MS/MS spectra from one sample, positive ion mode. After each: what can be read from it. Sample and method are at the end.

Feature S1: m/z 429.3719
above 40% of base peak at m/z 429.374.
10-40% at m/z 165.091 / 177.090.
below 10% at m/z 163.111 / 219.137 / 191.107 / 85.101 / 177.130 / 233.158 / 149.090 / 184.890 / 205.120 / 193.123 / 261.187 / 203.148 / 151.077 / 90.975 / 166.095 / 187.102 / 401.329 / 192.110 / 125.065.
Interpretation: The ion is C29H49O2+. (p = 0.97). Retention 752 s.
Fragment ions: 85.101 C6H13+ | 163.111 C11H15O+ | 165.091 C10H13O2+ | 177.090 C11H13O2+ | 191.107 C12H15O2+ | 193.123 C12H17O2+ | 219.137 C14H19O2+ | 261.187 C17H25O2+ (loss of C12H24) | 429.374 precursor

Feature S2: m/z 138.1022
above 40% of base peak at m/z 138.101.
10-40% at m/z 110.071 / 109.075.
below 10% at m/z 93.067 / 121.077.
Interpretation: Likely formula C7H11N3 ([M+H]+, ion C7H12N3+). (p = 0.92). Retention 785 s.
Ranked candidates for C7H11N3 [M+H]+: 8-methyl-2,5-diazabicyclo[4.1.1]octa-2,4-dien-7-amine, CC1C2N=CC=NC1C2N (40%) | 1,2,3,5-tetrahydropyrazolo[1,5-a]pyridin-4-amine, NC1=C2CCNN2C=CC1 (11%) | 5-(2-iminoethylidene)-3,4-dihydro-2H-pyridin-6-amine, N=CC=C1CCCN=C1N (8%) | other (41%)
Fragment ions: 109.075 C6H9N2+ (loss of CH3N) | 110.071 C5H8N3+ (loss of C2H4) | 138.101 precursor

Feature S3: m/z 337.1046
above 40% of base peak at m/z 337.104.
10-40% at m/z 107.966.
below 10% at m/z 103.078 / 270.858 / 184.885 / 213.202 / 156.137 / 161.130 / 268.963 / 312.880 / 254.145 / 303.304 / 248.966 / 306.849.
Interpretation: Not annotated. Retention 756 s.

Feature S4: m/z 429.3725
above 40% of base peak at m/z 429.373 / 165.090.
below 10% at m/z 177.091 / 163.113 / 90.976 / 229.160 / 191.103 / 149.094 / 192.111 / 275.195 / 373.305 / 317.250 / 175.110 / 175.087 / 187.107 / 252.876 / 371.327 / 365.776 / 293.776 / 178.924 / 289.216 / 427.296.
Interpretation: The ion is C29H49O2+. (p = 0.96). Retention 753 s.
Fragment ions: 163.113 C11H15O+ | 165.090 C10H13O2+ | 177.091 C11H13O2+ | 229.160 C16H21O+ | 289.216 C19H29O2+ (loss of C10H20) | 371.327 C26H43O+ (loss of C3H6O) | 429.373 precursor

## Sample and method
Sample origin: Citrus sinensis
MS platform: maXis 4G
Preparation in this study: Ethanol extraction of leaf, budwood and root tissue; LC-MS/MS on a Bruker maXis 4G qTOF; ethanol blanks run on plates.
Health: Sick
Extract: ethanol
Setting: orchard grove
Disease rating: 4.5
Strain: Ruby Red scion
Genotype: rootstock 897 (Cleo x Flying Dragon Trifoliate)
Material: Leaf
Data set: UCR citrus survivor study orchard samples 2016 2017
